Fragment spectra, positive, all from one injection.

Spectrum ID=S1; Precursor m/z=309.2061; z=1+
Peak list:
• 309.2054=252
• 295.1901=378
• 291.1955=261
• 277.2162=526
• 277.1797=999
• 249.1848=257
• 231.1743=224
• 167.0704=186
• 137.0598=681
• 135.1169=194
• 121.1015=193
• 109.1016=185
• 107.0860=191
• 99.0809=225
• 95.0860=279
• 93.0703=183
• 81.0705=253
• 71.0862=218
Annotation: Ion formula C18H29O4+; adduct and structure open. Estimated probability 0.92. Observed at 9.6 min.
Peak assignments: m/z 71.0862 C5H11+; m/z 81.0705 C6H9+; m/z 93.0703 C7H9+; m/z 95.0860 C7H11+; m/z 99.0809 C6H11O+; m/z 107.0860 C8H11+; m/z 109.1016 C8H13+; m/z 121.1015 C9H13+; m/z 135.1169 C10H15+; m/z 137.0598 C8H9O2+; m/z 167.0704 C9H11O3+; m/z 231.1743 C16H23O+ (loss of C2H6O3); m/z 249.1848 C16H25O2+ (loss of C2H4O2); m/z 277.1797 C17H25O3+ (loss of CH4O); m/z 291.1955 C18H27O3+ (loss of H2O); m/z 295.1901 C17H27O4+ (loss of CH2); m/z 309.2054 C18H29O4+ (precursor)

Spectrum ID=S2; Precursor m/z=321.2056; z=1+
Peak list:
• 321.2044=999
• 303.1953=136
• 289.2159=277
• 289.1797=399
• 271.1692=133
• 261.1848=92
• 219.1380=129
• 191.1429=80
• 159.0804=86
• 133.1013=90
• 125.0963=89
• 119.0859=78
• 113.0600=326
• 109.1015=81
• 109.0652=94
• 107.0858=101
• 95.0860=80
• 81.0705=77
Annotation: Unknown. Observed at 9.6 min.

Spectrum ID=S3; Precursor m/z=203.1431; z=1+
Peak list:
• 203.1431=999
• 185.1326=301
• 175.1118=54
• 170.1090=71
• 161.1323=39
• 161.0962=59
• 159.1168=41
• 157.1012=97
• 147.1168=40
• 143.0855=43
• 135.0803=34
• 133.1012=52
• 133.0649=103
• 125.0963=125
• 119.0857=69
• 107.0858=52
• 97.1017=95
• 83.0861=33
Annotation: Ion formula C14H19O+; adduct and structure open. Estimated probability 1.00. Observed at 9.6 min.
Peak assignments: m/z 83.0861 C6H11+; m/z 97.1017 C7H13+; m/z 107.0858 C8H11+ (loss of C6H8O); m/z 119.0857 C9H11+ (loss of C5H8O); m/z 125.0963 C8H13O+ (loss of C6H6); m/z 133.0649 C9H9O+ (loss of C5H10); m/z 133.1012 C10H13+ (loss of C4H6O); m/z 135.0803 C9H11O+ (loss of C5H8); m/z 143.0855 C11H11+ (loss of C3H8O); m/z 147.1168 C11H15+ (loss of C3H4O); m/z 157.1012 C12H13+ (loss of C2H6O); m/z 159.1168 C12H15+ (loss of C2H4O); m/z 161.0962 C11H13O+ (loss of C3H6); m/z 161.1323 C12H17+ (loss of C2H2O); m/z 170.1090 C13H14+•; m/z 175.1118 C12H15O+ (loss of C2H4); m/z 185.1326 C14H17+ (loss of H2O); m/z 203.1431 C14H19O+ (precursor)

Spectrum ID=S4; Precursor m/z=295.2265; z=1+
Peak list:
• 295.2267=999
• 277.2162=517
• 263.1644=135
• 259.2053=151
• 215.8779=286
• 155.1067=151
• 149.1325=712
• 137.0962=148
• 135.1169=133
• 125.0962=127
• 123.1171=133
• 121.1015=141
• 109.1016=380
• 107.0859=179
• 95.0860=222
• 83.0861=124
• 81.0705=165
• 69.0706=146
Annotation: Ion formula C18H31O3+; adduct and structure open. Estimated probability 1.00. Observed at 9.6 min.
Peak assignments: m/z 69.0706 C5H9+; m/z 81.0705 C6H9+; m/z 83.0861 C6H11+; m/z 95.0860 C7H11+; m/z 107.0859 C8H11+; m/z 109.1016 C8H13+; m/z 121.1015 C9H13+; m/z 123.1171 C9H15+; m/z 125.0962 C8H13O+; m/z 135.1169 C10H15+; m/z 137.0962 C9H13O+; m/z 149.1325 C11H17+; m/z 155.1067 C9H15O2+; m/z 259.2053 C18H27O+ (loss of 2 H2O); m/z 277.2162 C18H29O2+ (loss of H2O); m/z 295.2267 C18H31O3+ (precursor)

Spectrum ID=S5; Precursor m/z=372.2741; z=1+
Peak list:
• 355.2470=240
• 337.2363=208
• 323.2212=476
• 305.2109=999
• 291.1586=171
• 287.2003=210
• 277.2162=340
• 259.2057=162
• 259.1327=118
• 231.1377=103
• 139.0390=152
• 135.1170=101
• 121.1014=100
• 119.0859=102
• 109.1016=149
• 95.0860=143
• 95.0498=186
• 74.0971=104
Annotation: Likely formula C20H34O5 ([M+NH4]+, ion C20H38NO5+). Estimated probability 0.96. Observed at 9.7 min.
Peak assignments: m/z 95.0498 C6H7O+; m/z 95.0860 C7H11+; m/z 109.1016 C8H13+; m/z 119.0859 C9H11+; m/z 121.1014 C9H13+; m/z 135.1170 C10H15+; m/z 139.0390 C7H7O3+; m/z 259.2057 C18H27O+; m/z 277.2162 C18H29O2+ (loss of C2H9NO3); m/z 287.2003 C19H27O2+ (loss of CH11NO3); m/z 305.2109 C19H29O3+ (loss of CH9NO2)

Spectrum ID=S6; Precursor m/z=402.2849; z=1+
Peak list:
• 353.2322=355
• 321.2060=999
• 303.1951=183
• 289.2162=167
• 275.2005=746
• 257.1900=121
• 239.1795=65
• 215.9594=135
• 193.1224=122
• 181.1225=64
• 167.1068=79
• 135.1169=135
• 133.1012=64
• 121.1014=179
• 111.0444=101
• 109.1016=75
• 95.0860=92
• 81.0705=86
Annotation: Ion formula C21H40NO6+; adduct and structure open. Estimated probability 1.00. Observed at 9.7 min.
Peak assignments: m/z 81.0705 C6H9+; m/z 95.0860 C7H11+; m/z 109.1016 C8H13+; m/z 111.0444 C6H7O2+; m/z 121.1014 C9H13+; m/z 133.1012 C10H13+; m/z 135.1169 C10H15+; m/z 167.1068 C10H15O2+; m/z 181.1225 C11H17O2+; m/z 193.1224 C12H17O2+; m/z 239.1795 C18H23+; m/z 257.1900 C18H25O+; m/z 275.2005 C18H27O2+; m/z 289.2162 C19H29O2+; m/z 303.1951 C19H27O3+ (loss of C2H13NO3); m/z 321.2060 C19H29O4+ (loss of C2H11NO2); m/z 353.2322 C20H33O5+ (loss of CH7NO)

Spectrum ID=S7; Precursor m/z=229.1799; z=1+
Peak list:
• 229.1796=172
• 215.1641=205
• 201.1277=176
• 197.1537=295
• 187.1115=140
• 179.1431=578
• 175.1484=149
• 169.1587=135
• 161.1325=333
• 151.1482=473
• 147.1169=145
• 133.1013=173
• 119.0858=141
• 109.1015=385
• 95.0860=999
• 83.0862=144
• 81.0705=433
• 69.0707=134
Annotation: Likely formula C13H24O3 ([M+H]+, ion C13H25O3+). Estimated probability 0.93. Observed at 9.7 min.
Peak assignments: m/z 69.0707 C5H9+; m/z 81.0705 C6H9+; m/z 83.0862 C6H11+; m/z 95.0860 C7H11+; m/z 109.1015 C8H13+; m/z 119.0858 C9H11+; m/z 133.1013 C10H13+ (loss of C3H12O3); m/z 147.1169 C11H15+ (loss of C2H10O3); m/z 151.1482 C11H19+ (loss of C2H6O3); m/z 161.1325 C12H17+ (loss of CH8O3); m/z 169.1587 C11H21O+ (loss of C2H4O2); m/z 175.1484 C13H19+ (loss of 3 H2O); m/z 179.1431 C12H19O+ (loss of CH6O2); m/z 197.1537 C12H21O2+ (loss of CH4O); m/z 215.1641 C12H23O3+ (loss of CH2); m/z 229.1796 C13H25O3+ (precursor)

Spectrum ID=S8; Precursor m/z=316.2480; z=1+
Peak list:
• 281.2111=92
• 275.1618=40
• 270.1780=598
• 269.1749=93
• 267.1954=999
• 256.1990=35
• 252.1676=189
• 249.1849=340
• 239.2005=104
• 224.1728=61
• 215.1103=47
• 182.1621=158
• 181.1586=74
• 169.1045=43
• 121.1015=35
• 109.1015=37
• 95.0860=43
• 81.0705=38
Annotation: Likely formula C17H30O4 ([M+NH4]+, ion C17H34NO4+). Estimated probability 0.98. Observed at 9.7 min.
Peak assignments: m/z 95.0860 C7H11+; m/z 181.1586 C12H21O+; m/z 239.2005 C15H27O2+ (loss of C2H7NO2); m/z 249.1849 C16H25O2+ (loss of CH9NO2); m/z 267.1954 C16H27O3+ (loss of CH7NO); m/z 281.2111 C17H29O3+ (loss of H2O + NH3)

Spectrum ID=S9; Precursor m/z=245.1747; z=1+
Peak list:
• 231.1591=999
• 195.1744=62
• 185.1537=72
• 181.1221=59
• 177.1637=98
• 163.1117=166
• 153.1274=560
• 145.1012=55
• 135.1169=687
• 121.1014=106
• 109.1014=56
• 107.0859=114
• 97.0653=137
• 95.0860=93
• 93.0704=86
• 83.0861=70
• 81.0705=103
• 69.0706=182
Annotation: Likely formula C13H24O4 ([M+H]+, ion C13H25O4+). Estimated probability 1.00. Observed at 9.7 min.
Chance of each structure for C13H24O4 [M+H]+: Dimethyl undecanedioate, COC(=O)CCCCCCCCCC(=O)OC 14%; 12-methoxy-12-oxododecanoic acid, COC(=O)CCCCCCCCCCC(=O)O 4%; other 82%
Peak assignments: m/z 69.0706 C5H9+; m/z 81.0705 C6H9+; m/z 83.0861 C6H11+; m/z 93.0704 C7H9+; m/z 95.0860 C7H11+; m/z 97.0653 C6H9O+; m/z 107.0859 C8H11+; m/z 109.1014 C8H13+; m/z 121.1014 C9H13+; m/z 135.1169 C10H15+; m/z 145.1012 C11H13+; m/z 153.1274 C10H17O+ (loss of C3H8O3); m/z 163.1117 C11H15O+ (loss of C2H10O3); m/z 181.1221 C11H17O2+ (loss of C2H8O2); m/z 185.1537 C11H21O2+ (loss of C2H4O2); m/z 231.1591 C12H23O4+ (loss of CH2)

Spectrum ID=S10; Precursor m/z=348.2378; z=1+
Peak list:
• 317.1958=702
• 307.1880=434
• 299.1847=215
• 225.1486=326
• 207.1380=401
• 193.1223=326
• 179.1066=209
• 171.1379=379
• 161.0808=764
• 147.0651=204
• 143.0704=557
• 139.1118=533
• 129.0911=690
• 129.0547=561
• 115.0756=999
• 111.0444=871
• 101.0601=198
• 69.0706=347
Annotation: Likely formula C17H30O6 ([M+NH4]+, ion C17H34NO6+). Estimated probability 0.98. Observed at 9.7 min.
Peak assignments: m/z 69.0706 C5H9+; m/z 101.0601 C5H9O2+; m/z 111.0444 C6H7O2+; m/z 115.0756 C6H11O2+; m/z 129.0547 C6H9O3+; m/z 129.0911 C7H13O2+; m/z 139.1118 C9H15O+; m/z 143.0704 C7H11O3+; m/z 147.0651 C6H11O4+; m/z 161.0808 C7H13O4+; m/z 171.1379 C10H19O2+; m/z 179.1066 C11H15O2+; m/z 317.1958 C16H29O6+ (loss of CH5N)

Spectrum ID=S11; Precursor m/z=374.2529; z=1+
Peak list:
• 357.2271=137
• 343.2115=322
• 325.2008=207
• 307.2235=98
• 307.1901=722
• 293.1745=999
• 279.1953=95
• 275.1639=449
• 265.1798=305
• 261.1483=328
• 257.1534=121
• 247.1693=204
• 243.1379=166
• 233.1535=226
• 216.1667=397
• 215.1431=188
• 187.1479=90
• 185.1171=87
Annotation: Likely formula C19H32O6 ([M+NH4]+, ion C19H36NO6+). Estimated probability 0.98. Observed at 9.8 min.
Peak assignments: m/z 185.1171 C10H17O3+; m/z 187.1479 C14H19+; m/z 243.1379 C16H19O2+; m/z 247.1693 C16H23O2+; m/z 257.1534 C17H21O2+; m/z 261.1483 C16H21O3+; m/z 265.1798 C16H25O3+; m/z 275.1639 C17H23O3+ (loss of C2H13NO3); m/z 279.1953 C17H27O3+ (loss of C2H9NO3); m/z 293.1745 C17H25O4+ (loss of C2H11NO2); m/z 307.1901 C18H27O4+ (loss of CH9NO2); m/z 325.2008 C18H29O5+ (loss of CH7NO); m/z 343.2115 C18H31O6+ (loss of CH5N); m/z 357.2271 C19H33O6+ (loss of NH3)

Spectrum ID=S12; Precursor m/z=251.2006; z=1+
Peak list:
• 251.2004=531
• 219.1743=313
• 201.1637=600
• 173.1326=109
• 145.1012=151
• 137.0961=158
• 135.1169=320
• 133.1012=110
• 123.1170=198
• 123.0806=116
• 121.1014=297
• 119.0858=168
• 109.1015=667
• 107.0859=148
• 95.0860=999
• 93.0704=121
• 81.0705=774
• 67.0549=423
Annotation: Ion formula C16H27O2+; adduct and structure open. Estimated probability 1.00. Observed at 9.8 min.
Peak assignments: m/z 67.0549 C5H7+; m/z 81.0705 C6H9+; m/z 93.0704 C7H9+; m/z 95.0860 C7H11+; m/z 107.0859 C8H11+; m/z 109.1015 C8H13+; m/z 119.0858 C9H11+; m/z 121.1014 C9H13+; m/z 123.0806 C8H11O+; m/z 123.1170 C9H15+; m/z 133.1012 C10H13+; m/z 135.1169 C10H15+; m/z 137.0961 C9H13O+; m/z 173.1326 C13H17+ (loss of C3H10O2); m/z 201.1637 C15H21+ (loss of CH6O2); m/z 219.1743 C15H23O+ (loss of CH4O); m/z 251.2004 C16H27O2+ (precursor)

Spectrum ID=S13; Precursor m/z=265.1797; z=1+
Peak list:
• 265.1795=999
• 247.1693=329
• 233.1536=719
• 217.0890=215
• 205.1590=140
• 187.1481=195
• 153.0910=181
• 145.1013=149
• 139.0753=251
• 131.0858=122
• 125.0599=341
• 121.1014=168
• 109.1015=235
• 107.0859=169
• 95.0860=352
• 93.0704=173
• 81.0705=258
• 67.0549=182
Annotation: Ion formula C16H25O3+; adduct and structure open. Estimated probability 1.00. Observed at 9.8 min.
Peak assignments: m/z 67.0549 C5H7+; m/z 81.0705 C6H9+; m/z 93.0704 C7H9+; m/z 95.0860 C7H11+; m/z 107.0859 C8H11+; m/z 109.1015 C8H13+; m/z 121.1014 C9H13+; m/z 125.0599 C7H9O2+; m/z 131.0858 C10H11+; m/z 139.0753 C8H11O2+; m/z 145.1013 C11H13+; m/z 153.0910 C9H13O2+; m/z 187.1481 C14H19+ (loss of C2H6O3); m/z 205.1590 C14H21O+ (loss of C2H4O2); m/z 233.1536 C15H21O2+ (loss of CH4O); m/z 247.1693 C16H23O2+ (loss of H2O); m/z 265.1795 C16H25O3+ (precursor)

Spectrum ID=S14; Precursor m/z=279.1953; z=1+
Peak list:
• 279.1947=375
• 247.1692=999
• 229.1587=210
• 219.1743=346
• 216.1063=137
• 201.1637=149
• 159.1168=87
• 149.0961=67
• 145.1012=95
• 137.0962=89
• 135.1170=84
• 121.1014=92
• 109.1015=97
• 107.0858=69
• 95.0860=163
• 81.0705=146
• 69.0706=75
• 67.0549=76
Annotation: Ion formula C17H27O3+; adduct and structure open. Estimated probability 1.00. Observed at 9.9 min.
Peak assignments: m/z 67.0549 C5H7+; m/z 69.0706 C5H9+; m/z 81.0705 C6H9+; m/z 95.0860 C7H11+; m/z 107.0858 C8H11+; m/z 109.1015 C8H13+; m/z 121.1014 C9H13+; m/z 135.1170 C10H15+; m/z 137.0962 C9H13O+; m/z 145.1012 C11H13+; m/z 149.0961 C10H13O+; m/z 159.1168 C12H15+; m/z 201.1637 C15H21+ (loss of C2H6O3); m/z 219.1743 C15H23O+ (loss of C2H4O2); m/z 229.1587 C16H21O+ (loss of CH6O2); m/z 247.1692 C16H23O2+ (loss of CH4O); m/z 279.1947 C17H27O3+ (precursor)

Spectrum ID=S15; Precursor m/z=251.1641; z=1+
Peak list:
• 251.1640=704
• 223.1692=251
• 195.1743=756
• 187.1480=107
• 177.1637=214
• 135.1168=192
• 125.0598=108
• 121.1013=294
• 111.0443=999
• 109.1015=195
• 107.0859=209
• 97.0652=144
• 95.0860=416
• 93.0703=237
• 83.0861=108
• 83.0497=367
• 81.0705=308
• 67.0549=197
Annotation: Ion formula C15H23O3+; adduct and structure open. Estimated probability 1.00. Observed at 9.9 min.
Peak assignments: m/z 67.0549 C5H7+; m/z 81.0705 C6H9+; m/z 83.0497 C5H7O+; m/z 83.0861 C6H11+; m/z 93.0703 C7H9+; m/z 95.0860 C7H11+; m/z 97.0652 C6H9O+; m/z 107.0859 C8H11+; m/z 109.1015 C8H13+; m/z 111.0443 C6H7O2+; m/z 121.1013 C9H13+; m/z 125.0598 C7H9O2+; m/z 135.1168 C10H15+; m/z 177.1637 C13H21+ (loss of C2H2O3); m/z 187.1480 C14H19+ (loss of CH2O2 + H2O); m/z 195.1743 C13H23O+ (loss of C2O2); m/z 223.1692 C14H23O2+ (loss of CO); m/z 251.1640 C15H23O3+ (precursor)

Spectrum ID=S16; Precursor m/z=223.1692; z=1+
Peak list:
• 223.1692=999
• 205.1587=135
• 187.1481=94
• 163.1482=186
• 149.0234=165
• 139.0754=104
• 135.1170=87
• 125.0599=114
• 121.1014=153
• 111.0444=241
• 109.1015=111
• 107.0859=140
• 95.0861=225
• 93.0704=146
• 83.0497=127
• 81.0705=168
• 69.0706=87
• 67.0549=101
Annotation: Ion formula C14H23O2+; adduct and structure open. Estimated probability 1.00. May be an in-source fragment of S15. Observed at 9.9 min.
Peak assignments: m/z 67.0549 C5H7+; m/z 69.0706 C5H9+; m/z 81.0705 C6H9+; m/z 83.0497 C5H7O+; m/z 93.0704 C7H9+; m/z 95.0861 C7H11+; m/z 107.0859 C8H11+; m/z 109.1015 C8H13+; m/z 111.0444 C6H7O2+; m/z 121.1014 C9H13+; m/z 125.0599 C7H9O2+ (loss of C7H14); m/z 135.1170 C10H15+ (loss of C4H8O2); m/z 139.0754 C8H11O2+ (loss of C6H12); m/z 163.1482 C12H19+ (loss of C2H4O2); m/z 187.1481 C14H19+ (loss of 2 H2O); m/z 205.1587 C14H21O+ (loss of H2O); m/z 223.1692 C14H23O2+ (precursor)

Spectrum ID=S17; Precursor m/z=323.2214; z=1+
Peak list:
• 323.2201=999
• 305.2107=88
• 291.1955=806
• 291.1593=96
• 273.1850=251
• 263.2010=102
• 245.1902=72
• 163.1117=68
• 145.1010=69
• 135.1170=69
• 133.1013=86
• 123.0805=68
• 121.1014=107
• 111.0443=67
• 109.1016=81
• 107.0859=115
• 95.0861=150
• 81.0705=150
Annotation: Unassigned. Observed at 9.9 min.

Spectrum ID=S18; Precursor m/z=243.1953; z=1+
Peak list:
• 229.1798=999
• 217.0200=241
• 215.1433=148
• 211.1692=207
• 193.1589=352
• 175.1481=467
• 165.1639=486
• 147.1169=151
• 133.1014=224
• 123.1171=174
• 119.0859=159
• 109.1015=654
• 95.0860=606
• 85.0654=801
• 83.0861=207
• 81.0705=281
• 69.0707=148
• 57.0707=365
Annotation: Likely formula C14H26O3 ([M+H]+, ion C14H27O3+). Estimated probability 0.98. Observed at 9.9 min.
Chance of each structure for C14H26O3 [M+H]+: methyl 11-oxotridecanoate, CCC(=O)CCCCCCCCCC(=O)OC 14%; other 86%
Peak assignments: m/z 57.0707 C4H9+; m/z 69.0707 C5H9+; m/z 81.0705 C6H9+; m/z 83.0861 C6H11+; m/z 85.0654 C5H9O+; m/z 95.0860 C7H11+; m/z 109.1015 C8H13+; m/z 119.0859 C9H11+; m/z 123.1171 C9H15+; m/z 133.1014 C10H13+; m/z 147.1169 C11H15+ (loss of C3H12O3); m/z 165.1639 C12H21+ (loss of C2H6O3); m/z 175.1481 C13H19+ (loss of CH8O3); m/z 193.1589 C13H21O+ (loss of CH6O2); m/z 211.1692 C13H23O2+ (loss of CH4O); m/z 229.1798 C13H25O3+ (loss of CH2)

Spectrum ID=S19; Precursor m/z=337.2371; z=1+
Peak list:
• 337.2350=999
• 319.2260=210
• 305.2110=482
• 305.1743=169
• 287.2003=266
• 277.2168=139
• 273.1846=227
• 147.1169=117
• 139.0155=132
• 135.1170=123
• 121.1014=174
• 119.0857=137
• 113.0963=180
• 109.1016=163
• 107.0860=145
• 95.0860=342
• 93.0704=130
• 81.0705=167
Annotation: No annotation. Observed at 9.9 min.

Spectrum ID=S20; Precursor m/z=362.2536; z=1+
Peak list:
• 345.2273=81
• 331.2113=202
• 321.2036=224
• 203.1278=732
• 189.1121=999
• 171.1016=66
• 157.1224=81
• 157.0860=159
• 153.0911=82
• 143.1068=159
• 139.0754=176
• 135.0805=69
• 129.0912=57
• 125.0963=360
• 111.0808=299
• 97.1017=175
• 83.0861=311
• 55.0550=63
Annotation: Ion formula C18H36NO6+; adduct and structure open. Estimated probability 0.99. Observed at 10.0 min.
Peak assignments: m/z 55.0550 C4H7+; m/z 83.0861 C6H11+; m/z 97.1017 C7H13+; m/z 111.0808 C7H11O+; m/z 125.0963 C8H13O+; m/z 129.0912 C7H13O2+; m/z 135.0805 C9H11O+; m/z 139.0754 C8H11O2+; m/z 143.1068 C8H15O2+; m/z 153.0911 C9H13O2+; m/z 157.0860 C8H13O3+; m/z 157.1224 C9H17O2+; m/z 171.1016 C9H15O3+; m/z 189.1121 C9H17O4+; m/z 203.1278 C10H19O4+; m/z 331.2113 C17H31O6+ (loss of CH5N); m/z 345.2273 C18H33O6+ (loss of NH3)

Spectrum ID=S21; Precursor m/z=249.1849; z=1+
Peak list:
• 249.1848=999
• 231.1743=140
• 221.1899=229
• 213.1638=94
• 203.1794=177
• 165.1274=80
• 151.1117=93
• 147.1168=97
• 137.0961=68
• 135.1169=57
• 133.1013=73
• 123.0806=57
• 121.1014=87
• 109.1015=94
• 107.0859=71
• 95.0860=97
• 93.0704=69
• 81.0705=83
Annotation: Ion formula C16H25O2+; adduct and structure open. Estimated probability 1.00. Observed at 10.0 min.
Peak assignments: m/z 81.0705 C6H9+; m/z 93.0704 C7H9+; m/z 95.0860 C7H11+; m/z 107.0859 C8H11+; m/z 109.1015 C8H13+; m/z 121.1014 C9H13+; m/z 123.0806 C8H11O+; m/z 133.1013 C10H13+; m/z 135.1169 C10H15+; m/z 137.0961 C9H13O+; m/z 147.1168 C11H15+; m/z 151.1117 C10H15O+ (loss of C6H10O); m/z 165.1274 C11H17O+ (loss of C5H8O); m/z 203.1794 C15H23+ (loss of CH2O2); m/z 213.1638 C16H21+ (loss of 2 H2O); m/z 221.1899 C15H25O+ (loss of CO); m/z 231.1743 C16H23O+ (loss of H2O); m/z 249.1848 C16H25O2+ (precursor)

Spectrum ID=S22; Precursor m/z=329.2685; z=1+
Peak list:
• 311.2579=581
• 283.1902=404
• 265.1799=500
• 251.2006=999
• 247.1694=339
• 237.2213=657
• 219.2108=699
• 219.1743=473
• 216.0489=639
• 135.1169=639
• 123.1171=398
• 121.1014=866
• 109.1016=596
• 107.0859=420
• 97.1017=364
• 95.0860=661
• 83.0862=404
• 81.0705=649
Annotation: Ion formula C19H37O4+; adduct and structure open. Estimated probability 1.00. Observed at 10.0 min.
Peak assignments: m/z 81.0705 C6H9+; m/z 83.0862 C6H11+; m/z 95.0860 C7H11+; m/z 97.1017 C7H13+; m/z 107.0859 C8H11+; m/z 109.1016 C8H13+; m/z 121.1014 C9H13+; m/z 123.1171 C9H15+; m/z 135.1169 C10H15+; m/z 219.2108 C16H27+; m/z 237.2213 C16H29O+ (loss of C3H8O3); m/z 251.2006 C16H27O2+ (loss of C3H10O2); m/z 311.2579 C19H35O3+ (loss of H2O)

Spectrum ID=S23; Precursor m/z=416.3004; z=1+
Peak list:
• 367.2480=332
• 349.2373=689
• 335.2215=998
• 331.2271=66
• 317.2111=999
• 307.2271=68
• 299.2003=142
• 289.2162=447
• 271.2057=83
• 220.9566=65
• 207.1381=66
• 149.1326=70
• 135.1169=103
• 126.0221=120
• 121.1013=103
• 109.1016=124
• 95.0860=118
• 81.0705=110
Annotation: Likely formula C22H38O6 ([M+NH4]+, ion C22H42NO6+). Estimated probability 0.99. Observed at 10.0 min.
Peak assignments: m/z 81.0705 C6H9+; m/z 95.0860 C7H11+; m/z 109.1016 C8H13+; m/z 121.1013 C9H13+; m/z 135.1169 C10H15+; m/z 149.1326 C11H17+; m/z 207.1381 C13H19O2+; m/z 271.2057 C19H27O+; m/z 289.2162 C19H29O2+; m/z 299.2003 C20H27O2+; m/z 307.2271 C19H31O3+; m/z 317.2111 C20H29O3+ (loss of C2H13NO3); m/z 331.2271 C21H31O3+ (loss of CH11NO3); m/z 335.2215 C20H31O4+ (loss of C2H11NO2); m/z 349.2373 C21H33O4+ (loss of CH9NO2); m/z 367.2480 C21H35O5+ (loss of CH7NO)

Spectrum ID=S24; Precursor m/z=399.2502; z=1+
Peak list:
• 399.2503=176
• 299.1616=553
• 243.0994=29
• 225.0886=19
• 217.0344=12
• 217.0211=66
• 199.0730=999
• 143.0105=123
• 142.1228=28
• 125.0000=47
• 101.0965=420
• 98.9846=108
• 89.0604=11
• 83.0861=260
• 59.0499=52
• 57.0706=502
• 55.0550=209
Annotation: Tri(butoxyethyl)phosphate, CCCCOCCOP(=O)(OCCOCCCC)OCCOCCCC; C18H39O7P, [M+H]+. No standard was run. Estimated probability 0.97. Observed at 10.0 min.
Chance of each structure for C18H39O7P [M+H]+: Tri(butoxyethyl)phosphate, CCCCOCCOP(=O)(OCCOCCCC)OCCOCCCC 97%; other 3%
Peak assignments: m/z 55.0550 C4H7+; m/z 57.0706 C4H9+ from *CCCC; m/z 59.0499 C3H7O+; m/z 83.0861 C6H11+; m/z 98.9846 H4O4P+; m/z 101.0965 C6H13O+ from *CCOCCCC; m/z 125.0000 C2H6O4P+; m/z 143.0105 C2H8O5P+; m/z 199.0730 C6H16O5P+; m/z 299.1616 C12H28O6P+ from *OP(=O)(OCCOCCCC)OCCOCCCC; m/z 399.2503 C18H40O7P+ (precursor)

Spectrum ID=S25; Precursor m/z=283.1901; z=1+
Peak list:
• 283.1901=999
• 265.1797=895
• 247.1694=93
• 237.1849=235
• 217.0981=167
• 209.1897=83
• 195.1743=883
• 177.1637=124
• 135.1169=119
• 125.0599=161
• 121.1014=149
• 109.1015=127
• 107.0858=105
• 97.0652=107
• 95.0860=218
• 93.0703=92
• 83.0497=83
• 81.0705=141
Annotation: Ion formula C16H27O4+; adduct and structure open. Estimated probability 1.00. Observed at 10.1 min.
Peak assignments: m/z 81.0705 C6H9+; m/z 83.0497 C5H7O+; m/z 93.0703 C7H9+; m/z 95.0860 C7H11+; m/z 97.0652 C6H9O+; m/z 107.0858 C8H11+; m/z 109.1015 C8H13+; m/z 121.1014 C9H13+; m/z 125.0599 C7H9O2+; m/z 135.1169 C10H15+; m/z 177.1637 C13H21+; m/z 195.1743 C13H23O+ (loss of C3H4O3); m/z 209.1897 C14H25O+ (loss of C2H2O3); m/z 237.1849 C15H25O2+ (loss of CH2O2); m/z 247.1694 C16H23O2+ (loss of 2 H2O); m/z 265.1797 C16H25O3+ (loss of H2O); m/z 283.1901 C16H27O4+ (precursor)

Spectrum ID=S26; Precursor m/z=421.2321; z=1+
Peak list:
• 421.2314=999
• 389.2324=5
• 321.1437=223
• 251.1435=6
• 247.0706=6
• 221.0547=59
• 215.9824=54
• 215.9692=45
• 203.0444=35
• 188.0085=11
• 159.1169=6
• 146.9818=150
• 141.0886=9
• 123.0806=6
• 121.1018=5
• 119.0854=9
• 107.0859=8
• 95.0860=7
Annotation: Likely formula C18H39O7P ([M+Na]+, ion C18H39NaO7P+). Estimated probability 0.97. Observed at 10.1 min.
Chance of each structure for C18H39O7P [M+Na]+: Tri(butoxyethyl)phosphate, CCCCOCCOP(=O)(OCCOCCCC)OCCOCCCC 17%; other 83%
Peak assignments: m/z 119.0854 C9H11+; m/z 141.0886 C6H14NaO2+; m/z 146.9818 C2H5NaO4P+; m/z 203.0444 C6H13NaO4P+; m/z 221.0547 C6H15NaO5P+; m/z 321.1437 C12H27NaO6P+; m/z 421.2314 C18H39NaO7P+ (precursor)

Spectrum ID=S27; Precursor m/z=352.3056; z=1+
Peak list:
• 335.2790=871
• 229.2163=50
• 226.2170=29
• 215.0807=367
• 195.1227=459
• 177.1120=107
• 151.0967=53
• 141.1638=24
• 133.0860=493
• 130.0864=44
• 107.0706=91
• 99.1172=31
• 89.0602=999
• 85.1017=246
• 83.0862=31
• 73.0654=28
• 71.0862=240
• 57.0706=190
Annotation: Likely formula C18H38O5 ([M+NH4]+, ion C18H42NO5+). Estimated probability 0.96. Observed at 10.1 min.
Chance of each structure for C18H38O5 [M+NH4]+: 2-[2-[2-(2-decoxyethoxy)ethoxy]ethoxy]ethanol, CCCCCCCCCCOCCOCCOCCOCCO 37%; 2-[2-[2-[2-(8-methylnonoxy)ethoxy]ethoxy]ethoxy]ethanol, CC(C)CCCCCCCOCCOCCOCCOCCO 5%; other 58%
Peak assignments: m/z 57.0706 C4H9+; m/z 71.0862 C5H11+; m/z 85.1017 C6H13+; m/z 107.0706 C4H11O3+; m/z 151.0967 C6H15O4+; m/z 195.1227 C8H19O5+; m/z 335.2790 C18H39O5+ (loss of NH3)

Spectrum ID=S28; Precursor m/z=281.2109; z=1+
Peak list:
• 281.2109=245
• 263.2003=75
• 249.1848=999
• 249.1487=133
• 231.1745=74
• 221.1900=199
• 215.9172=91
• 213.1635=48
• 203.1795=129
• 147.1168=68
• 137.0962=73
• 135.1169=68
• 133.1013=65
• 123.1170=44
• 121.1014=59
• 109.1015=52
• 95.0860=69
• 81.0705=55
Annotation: Ion formula C17H29O3+; adduct and structure open. Estimated probability 1.00. Observed at 10.1 min.
Peak assignments: m/z 81.0705 C6H9+; m/z 95.0860 C7H11+; m/z 109.1015 C8H13+; m/z 121.1014 C9H13+; m/z 123.1170 C9H15+; m/z 133.1013 C10H13+; m/z 135.1169 C10H15+; m/z 137.0962 C9H13O+; m/z 147.1168 C11H15+; m/z 203.1795 C15H23+ (loss of C2H6O3); m/z 213.1635 C16H21+ (loss of CH8O3); m/z 221.1900 C15H25O+ (loss of C2H4O2); m/z 231.1745 C16H23O+ (loss of CH6O2); m/z 249.1848 C16H25O2+ (loss of CH4O); m/z 263.2003 C17H27O2+ (loss of H2O); m/z 281.2109 C17H29O3+ (precursor)

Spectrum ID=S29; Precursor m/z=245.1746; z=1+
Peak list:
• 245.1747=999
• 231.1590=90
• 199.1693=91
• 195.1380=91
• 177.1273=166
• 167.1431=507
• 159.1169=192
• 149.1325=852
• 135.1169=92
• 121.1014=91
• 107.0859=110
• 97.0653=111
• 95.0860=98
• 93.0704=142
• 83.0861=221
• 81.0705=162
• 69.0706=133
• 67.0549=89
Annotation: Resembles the [M+H]+ spectrum of Dodecanedioic acid (O=C(O)CCCCCCCCCCC(=O)O, m/z 231.1591); the precursor differs by +CH2. (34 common, 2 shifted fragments) Ion C13H25O4+, neutral C13H24O4. Reads as one more CH2 (methylated form or homolog). Observed at 10.1 min.
Peak assignments: m/z 67.0549 C5H7+; m/z 69.0706 C5H9+; m/z 81.0705 C6H9+; m/z 83.0861 C6H11+; m/z 93.0704 C7H9+; m/z 95.0860 C7H11+; m/z 97.0653 C6H9O+; m/z 107.0859 C8H11+; m/z 121.1014 C9H13+; m/z 135.1169 C10H15+; m/z 149.1325 C11H17+ (loss of C2H8O4); m/z 159.1169 C12H15+ (loss of CH10O4); m/z 167.1431 C11H19O+ (loss of C2H6O3); m/z 177.1273 C12H17O+ (loss of CH8O3); m/z 195.1380 C12H19O2+ (loss of CH6O2); m/z 199.1693 C12H23O2+ (loss of CH2O2); m/z 231.1590 C12H23O4+ (loss of CH2); m/z 245.1747 C13H25O4+ (precursor)

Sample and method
Source given for the study: environmental samples
Study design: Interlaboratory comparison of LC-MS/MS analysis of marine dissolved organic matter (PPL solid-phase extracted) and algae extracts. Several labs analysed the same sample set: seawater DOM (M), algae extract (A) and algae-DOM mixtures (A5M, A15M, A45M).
Sample metadata: method: laboratory 8; material: algae extract 15% in marine DOM; extract: PPL solid-phase extraction
Data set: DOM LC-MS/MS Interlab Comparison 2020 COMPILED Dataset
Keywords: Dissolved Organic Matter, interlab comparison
